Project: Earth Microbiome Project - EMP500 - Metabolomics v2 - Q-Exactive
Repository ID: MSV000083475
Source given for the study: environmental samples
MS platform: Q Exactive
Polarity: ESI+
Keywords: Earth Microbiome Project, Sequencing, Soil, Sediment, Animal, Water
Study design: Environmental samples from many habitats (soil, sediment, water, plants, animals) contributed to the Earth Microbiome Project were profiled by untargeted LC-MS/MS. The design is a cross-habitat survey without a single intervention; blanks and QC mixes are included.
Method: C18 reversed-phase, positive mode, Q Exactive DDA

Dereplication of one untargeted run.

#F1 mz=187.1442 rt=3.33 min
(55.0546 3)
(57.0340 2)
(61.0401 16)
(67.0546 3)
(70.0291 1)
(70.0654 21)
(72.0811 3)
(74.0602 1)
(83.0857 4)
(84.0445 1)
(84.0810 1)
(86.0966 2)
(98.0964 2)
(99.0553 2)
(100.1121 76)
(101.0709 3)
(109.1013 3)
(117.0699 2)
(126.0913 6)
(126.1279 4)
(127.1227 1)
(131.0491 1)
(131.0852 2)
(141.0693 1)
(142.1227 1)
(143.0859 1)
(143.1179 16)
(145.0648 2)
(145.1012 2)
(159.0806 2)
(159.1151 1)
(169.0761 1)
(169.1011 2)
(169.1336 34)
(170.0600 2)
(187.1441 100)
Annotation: Assigned ions: 169.1336 C9H17N2O+, 100.1121 C6H14N+, 70.0654 C4H8N+. C9H19N2O2+; most likely C9H18N2O2 as [M+H]+. No structure assigned. Confidence 0.80.

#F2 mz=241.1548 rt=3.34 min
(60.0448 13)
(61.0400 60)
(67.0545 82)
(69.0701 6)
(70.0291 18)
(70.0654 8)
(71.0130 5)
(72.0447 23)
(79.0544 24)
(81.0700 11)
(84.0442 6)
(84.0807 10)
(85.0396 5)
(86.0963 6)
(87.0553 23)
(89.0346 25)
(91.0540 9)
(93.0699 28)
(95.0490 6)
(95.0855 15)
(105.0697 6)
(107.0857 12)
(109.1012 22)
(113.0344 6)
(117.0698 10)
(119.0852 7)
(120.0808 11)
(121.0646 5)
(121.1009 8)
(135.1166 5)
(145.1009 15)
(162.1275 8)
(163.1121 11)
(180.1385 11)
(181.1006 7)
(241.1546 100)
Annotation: Fragment formulas: 93.0699 C7H9+, 67.0545 C5H7+. Ion formula probably C12H21N2O3+. Confidence 0.89.

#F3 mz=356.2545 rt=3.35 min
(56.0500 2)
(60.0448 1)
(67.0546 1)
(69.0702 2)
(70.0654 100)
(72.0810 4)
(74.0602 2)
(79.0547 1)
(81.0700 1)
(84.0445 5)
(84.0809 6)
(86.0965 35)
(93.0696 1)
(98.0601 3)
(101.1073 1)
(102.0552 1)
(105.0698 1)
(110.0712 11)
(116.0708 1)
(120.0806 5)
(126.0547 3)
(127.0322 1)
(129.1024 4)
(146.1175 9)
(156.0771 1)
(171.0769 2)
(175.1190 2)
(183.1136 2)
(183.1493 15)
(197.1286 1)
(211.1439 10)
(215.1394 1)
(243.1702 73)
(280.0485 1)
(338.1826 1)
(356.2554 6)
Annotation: Assigned ions: 243.1702 C12H23N2O3+, 70.0654 C4H8N+. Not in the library, but it fragments like diprotin A (CCC(C)C(N)C(=O)N1CCCC1C(=O)NC(C(=O)O)C(C)CC) offset by +14.0157 = +CH2. Ion C18H34N3O4+, neutral C18H33N3O4. Most simply one more CH2 (methylated form or homolog), position undetermined. The link is tentative.

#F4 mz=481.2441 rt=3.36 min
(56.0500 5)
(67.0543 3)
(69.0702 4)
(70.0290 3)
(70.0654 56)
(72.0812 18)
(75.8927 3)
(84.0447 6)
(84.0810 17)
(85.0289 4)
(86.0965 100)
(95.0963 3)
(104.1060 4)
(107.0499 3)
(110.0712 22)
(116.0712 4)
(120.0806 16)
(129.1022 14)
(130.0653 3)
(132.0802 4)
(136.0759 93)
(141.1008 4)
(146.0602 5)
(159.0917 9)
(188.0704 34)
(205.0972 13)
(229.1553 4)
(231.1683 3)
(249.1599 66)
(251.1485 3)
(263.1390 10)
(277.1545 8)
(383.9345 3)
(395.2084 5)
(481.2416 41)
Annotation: Fragments: 249.1599 C14H21N2O2+, 136.0759 C8H10NO+, 86.0965 C5H12N+, 70.0654 C4H8N+. C26H33N4O5+; most likely C26H32N4O5 as [M+H]+. No structure assigned. Confidence 0.97.
Structure candidates for C26H32N4O5 [M+H]+, most likely first: CCC(C)C(NC(=O)C(N)Cc1ccc(O)cc1)C(=O)NC(Cc1c[nH]c2ccccc12)C(=O)O 0.49 | CC(C)CC(NC(=O)C(N)Cc1ccc(O)cc1)C(=O)NC(Cc1c[nH]c2ccccc12)C(=O)O 0.06 | something else 0.45

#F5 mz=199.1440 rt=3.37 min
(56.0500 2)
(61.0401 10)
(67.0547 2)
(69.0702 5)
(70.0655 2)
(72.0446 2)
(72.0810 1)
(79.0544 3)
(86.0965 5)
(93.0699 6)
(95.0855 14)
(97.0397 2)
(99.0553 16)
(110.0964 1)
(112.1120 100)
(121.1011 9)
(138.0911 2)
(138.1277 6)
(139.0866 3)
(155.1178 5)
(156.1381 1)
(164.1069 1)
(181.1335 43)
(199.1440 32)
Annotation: Assigned ions: 181.1335 C10H17N2O+, 112.1120 C7H14N+. Ion formula C10H19N2O2+; adduct and structure open. Confidence 0.97.

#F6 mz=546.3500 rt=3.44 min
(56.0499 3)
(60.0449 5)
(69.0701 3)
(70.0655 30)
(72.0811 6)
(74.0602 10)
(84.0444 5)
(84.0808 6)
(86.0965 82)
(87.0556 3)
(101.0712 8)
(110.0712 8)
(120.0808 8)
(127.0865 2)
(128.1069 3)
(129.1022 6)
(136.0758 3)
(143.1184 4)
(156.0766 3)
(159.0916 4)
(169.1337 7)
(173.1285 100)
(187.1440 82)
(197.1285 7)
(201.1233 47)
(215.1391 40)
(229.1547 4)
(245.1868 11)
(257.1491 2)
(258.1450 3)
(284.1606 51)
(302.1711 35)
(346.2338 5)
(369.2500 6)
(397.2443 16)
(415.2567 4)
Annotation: Peaks explained: 187.1440 C9H19N2O2+, 173.1285 C8H17N2O2+, 86.0965 C5H12N+. C25H48N5O8+; most likely C25H47N5O8 as [M+H]+. No structure assigned. Likely class: Carboxylic acids and derivatives. Confidence 0.99.

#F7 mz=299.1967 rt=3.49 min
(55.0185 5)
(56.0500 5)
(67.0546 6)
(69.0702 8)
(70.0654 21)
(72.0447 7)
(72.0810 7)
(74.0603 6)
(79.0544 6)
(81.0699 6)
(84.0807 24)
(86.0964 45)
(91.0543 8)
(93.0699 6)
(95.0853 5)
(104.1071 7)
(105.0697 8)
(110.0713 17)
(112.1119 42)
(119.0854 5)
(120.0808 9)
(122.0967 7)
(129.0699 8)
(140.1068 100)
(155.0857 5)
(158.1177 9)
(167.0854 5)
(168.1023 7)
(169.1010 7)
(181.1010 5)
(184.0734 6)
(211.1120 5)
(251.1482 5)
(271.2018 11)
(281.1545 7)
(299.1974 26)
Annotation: Assigned ions: 140.1068 C8H14NO+, 112.1119 C7H14N+, 86.0964 C5H12N+, 84.0807 C5H10N+. Ion formula C15H27N2O4+; adduct and structure open. Confidence 0.98.

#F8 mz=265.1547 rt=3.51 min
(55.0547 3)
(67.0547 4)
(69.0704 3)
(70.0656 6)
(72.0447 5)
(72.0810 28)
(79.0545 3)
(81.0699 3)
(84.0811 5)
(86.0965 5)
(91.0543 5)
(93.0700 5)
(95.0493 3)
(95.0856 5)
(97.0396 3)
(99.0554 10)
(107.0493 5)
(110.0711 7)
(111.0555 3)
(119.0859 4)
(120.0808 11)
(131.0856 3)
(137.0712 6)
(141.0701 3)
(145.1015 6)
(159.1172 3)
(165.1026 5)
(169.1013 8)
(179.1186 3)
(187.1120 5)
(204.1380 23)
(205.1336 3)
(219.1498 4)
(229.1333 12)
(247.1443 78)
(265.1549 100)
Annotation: Peaks explained: 247.1443 C14H19N2O2+, 72.0810 C4H10N+. Ion formula C14H21N2O3+; adduct and structure open. Confidence 0.95.
